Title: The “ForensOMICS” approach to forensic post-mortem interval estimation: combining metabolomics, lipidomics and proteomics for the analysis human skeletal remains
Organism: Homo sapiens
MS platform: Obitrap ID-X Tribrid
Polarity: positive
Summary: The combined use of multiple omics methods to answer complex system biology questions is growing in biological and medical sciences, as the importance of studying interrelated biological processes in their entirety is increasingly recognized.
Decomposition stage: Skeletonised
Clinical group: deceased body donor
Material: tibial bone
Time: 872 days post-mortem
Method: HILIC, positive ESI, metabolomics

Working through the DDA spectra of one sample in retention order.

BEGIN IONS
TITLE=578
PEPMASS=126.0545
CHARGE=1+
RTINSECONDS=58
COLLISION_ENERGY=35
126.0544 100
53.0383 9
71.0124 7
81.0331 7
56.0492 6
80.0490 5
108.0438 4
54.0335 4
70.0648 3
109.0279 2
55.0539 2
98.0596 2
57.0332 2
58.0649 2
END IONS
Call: The ion is C6H8NO2+. (p = 1.00).
Peak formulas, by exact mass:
53.0383: C4H5+
54.0335: C3H4N+
55.0539: C4H7+
56.0492: C3H6N+
57.0332: C3H5O+
70.0648: C4H8N+
71.0124: C3H3O2+
80.0490: C5H6N+
81.0331: C5H5O+
98.0596: C5H8NO+
108.0438: C6H6NO+
109.0279: C6H5O2+
126.0544: C6H8NO2+ precursor

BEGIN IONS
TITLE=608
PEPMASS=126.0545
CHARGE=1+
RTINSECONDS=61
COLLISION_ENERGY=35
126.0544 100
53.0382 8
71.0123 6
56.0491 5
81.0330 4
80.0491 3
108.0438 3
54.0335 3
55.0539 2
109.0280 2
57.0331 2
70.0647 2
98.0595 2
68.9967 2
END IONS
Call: The ion is C6H8NO2+. (p = 1.00).
Peak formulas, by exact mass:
53.0382: C4H5+
54.0335: C3H4N+
55.0539: C4H7+
56.0491: C3H6N+
57.0331: C3H5O+
68.9967: C3HO2+
70.0647: C4H8N+
71.0123: C3H3O2+
80.0491: C5H6N+
81.0330: C5H5O+
98.0595: C5H8NO+
108.0438: C6H6NO+
109.0280: C6H5O2+
126.0544: C6H8NO2+ precursor

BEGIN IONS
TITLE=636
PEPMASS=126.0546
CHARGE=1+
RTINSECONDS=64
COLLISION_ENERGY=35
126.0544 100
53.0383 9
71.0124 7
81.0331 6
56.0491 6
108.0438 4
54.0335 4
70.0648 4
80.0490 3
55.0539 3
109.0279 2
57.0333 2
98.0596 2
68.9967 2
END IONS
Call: The ion is C6H8NO2+. (p = 1.00).
Peak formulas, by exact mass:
53.0383: C4H5+
54.0335: C3H4N+
55.0539: C4H7+
56.0491: C3H6N+
57.0333: C3H5O+
68.9967: C3HO2+
70.0648: C4H8N+
71.0124: C3H3O2+
80.0490: C5H6N+
81.0331: C5H5O+
98.0596: C5H8NO+
108.0438: C6H6NO+
109.0279: C6H5O2+
126.0544: C6H8NO2+ precursor

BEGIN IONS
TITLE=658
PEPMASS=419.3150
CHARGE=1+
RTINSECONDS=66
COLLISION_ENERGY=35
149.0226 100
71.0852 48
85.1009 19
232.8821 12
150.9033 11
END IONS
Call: The ion is C26H43O4+. (p = 1.00).
Peak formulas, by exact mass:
71.0852: C5H11+
85.1009: C6H13+
149.0226: C8H5O3+
Possible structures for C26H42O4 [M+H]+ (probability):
0.30 Diisononyl phthalate, CC(C)CCCCCCOC(=O)c1ccccc1C(=O)OCCCCCCC(C)C
0.07 Maxacalcitol, C=C1C(=CC=C2CCCC3(C)C2CCC3C(C)OCCC(C)(C)O)CC(O)CC1O
0.03 Octyl decyl phthalate, CCCCCCCCCCOC(=O)c1ccccc1C(=O)OCCCCCCCC
0.03 Dinonyl phthalate, CCCCCCCCCOC(=O)c1ccccc1C(=O)OCCCCCCCCC
0.57 something else

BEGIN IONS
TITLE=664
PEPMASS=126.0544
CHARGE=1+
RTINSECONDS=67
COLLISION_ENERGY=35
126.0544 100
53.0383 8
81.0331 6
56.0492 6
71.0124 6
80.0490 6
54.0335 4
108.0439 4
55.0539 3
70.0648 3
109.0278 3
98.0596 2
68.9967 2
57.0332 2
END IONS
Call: The ion is C6H8NO2+. (p = 1.00).
Peak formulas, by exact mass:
53.0383: C4H5+
54.0335: C3H4N+
55.0539: C4H7+
56.0492: C3H6N+
57.0332: C3H5O+
68.9967: C3HO2+
70.0648: C4H8N+
71.0124: C3H3O2+
80.0490: C5H6N+
81.0331: C5H5O+
98.0596: C5H8NO+
108.0439: C6H6NO+
109.0278: C6H5O2+
126.0544: C6H8NO2+ precursor

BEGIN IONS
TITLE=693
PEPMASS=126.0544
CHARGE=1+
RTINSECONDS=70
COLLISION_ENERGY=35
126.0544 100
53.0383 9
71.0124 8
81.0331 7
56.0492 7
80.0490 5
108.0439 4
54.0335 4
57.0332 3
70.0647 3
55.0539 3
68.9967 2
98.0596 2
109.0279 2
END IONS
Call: The ion is C6H8NO2+. (p = 1.00).
Peak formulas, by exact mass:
53.0383: C4H5+
54.0335: C3H4N+
55.0539: C4H7+
56.0492: C3H6N+
57.0332: C3H5O+
68.9967: C3HO2+
70.0647: C4H8N+
71.0124: C3H3O2+
80.0490: C5H6N+
81.0331: C5H5O+
98.0596: C5H8NO+
108.0439: C6H6NO+
109.0279: C6H5O2+
126.0544: C6H8NO2+ precursor

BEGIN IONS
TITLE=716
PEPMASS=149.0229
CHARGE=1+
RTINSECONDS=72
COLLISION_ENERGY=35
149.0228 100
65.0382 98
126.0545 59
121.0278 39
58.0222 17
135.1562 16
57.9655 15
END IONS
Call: The ion is C8H5O3+. (p = 0.99).
Peak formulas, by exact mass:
65.0382: C5H5+
121.0278: C7H5O2+
149.0228: C8H5O3+ precursor

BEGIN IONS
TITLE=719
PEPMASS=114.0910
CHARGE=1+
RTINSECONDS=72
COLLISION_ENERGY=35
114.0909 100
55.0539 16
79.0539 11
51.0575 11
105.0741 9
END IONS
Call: The ion is C6H12NO+. (p = 1.00).
Peak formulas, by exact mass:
55.0539: C4H7+
79.0539: C6H7+
114.0909: C6H12NO+ precursor

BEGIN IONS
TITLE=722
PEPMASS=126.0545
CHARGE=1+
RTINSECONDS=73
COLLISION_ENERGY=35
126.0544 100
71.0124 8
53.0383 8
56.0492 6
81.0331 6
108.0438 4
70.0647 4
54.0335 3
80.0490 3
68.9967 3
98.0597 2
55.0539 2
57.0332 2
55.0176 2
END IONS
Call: The ion is C6H8NO2+. (p = 1.00).
Peak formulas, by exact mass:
53.0383: C4H5+
54.0335: C3H4N+
55.0176: C3H3O+
55.0539: C4H7+
56.0492: C3H6N+
57.0332: C3H5O+
68.9967: C3HO2+
70.0647: C4H8N+
71.0124: C3H3O2+
80.0490: C5H6N+
81.0331: C5H5O+
98.0597: C5H8NO+
108.0438: C6H6NO+
126.0544: C6H8NO2+ precursor

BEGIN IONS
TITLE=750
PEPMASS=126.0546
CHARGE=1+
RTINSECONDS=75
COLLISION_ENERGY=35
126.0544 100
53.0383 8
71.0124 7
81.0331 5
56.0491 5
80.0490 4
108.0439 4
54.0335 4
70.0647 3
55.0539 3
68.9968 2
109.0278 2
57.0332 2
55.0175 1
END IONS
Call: The ion is C6H8NO2+. (p = 1.00).
Peak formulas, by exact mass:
53.0383: C4H5+
54.0335: C3H4N+
55.0175: C3H3O+
55.0539: C4H7+
56.0491: C3H6N+
57.0332: C3H5O+
68.9968: C3HO2+
70.0647: C4H8N+
71.0124: C3H3O2+
80.0490: C5H6N+
81.0331: C5H5O+
108.0439: C6H6NO+
109.0278: C6H5O2+
126.0544: C6H8NO2+ precursor

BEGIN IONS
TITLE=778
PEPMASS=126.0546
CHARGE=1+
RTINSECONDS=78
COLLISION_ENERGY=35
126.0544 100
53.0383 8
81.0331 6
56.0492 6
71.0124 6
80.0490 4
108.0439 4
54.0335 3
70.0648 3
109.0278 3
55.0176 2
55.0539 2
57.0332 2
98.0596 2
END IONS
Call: The ion is C6H8NO2+. (p = 1.00).
Peak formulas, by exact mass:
53.0383: C4H5+
54.0335: C3H4N+
55.0176: C3H3O+
55.0539: C4H7+
56.0492: C3H6N+
57.0332: C3H5O+
70.0648: C4H8N+
71.0124: C3H3O2+
80.0490: C5H6N+
81.0331: C5H5O+
98.0596: C5H8NO+
108.0439: C6H6NO+
109.0278: C6H5O2+
126.0544: C6H8NO2+ precursor

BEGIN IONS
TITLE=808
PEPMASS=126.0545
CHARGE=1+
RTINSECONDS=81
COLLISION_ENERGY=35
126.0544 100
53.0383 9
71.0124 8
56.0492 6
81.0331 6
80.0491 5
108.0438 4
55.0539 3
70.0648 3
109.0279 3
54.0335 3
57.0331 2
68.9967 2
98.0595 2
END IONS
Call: The ion is C6H8NO2+. (p = 1.00).
Peak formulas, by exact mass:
53.0383: C4H5+
54.0335: C3H4N+
55.0539: C4H7+
56.0492: C3H6N+
57.0331: C3H5O+
68.9967: C3HO2+
70.0648: C4H8N+
71.0124: C3H3O2+
80.0491: C5H6N+
81.0331: C5H5O+
98.0595: C5H8NO+
108.0438: C6H6NO+
109.0279: C6H5O2+
126.0544: C6H8NO2+ precursor
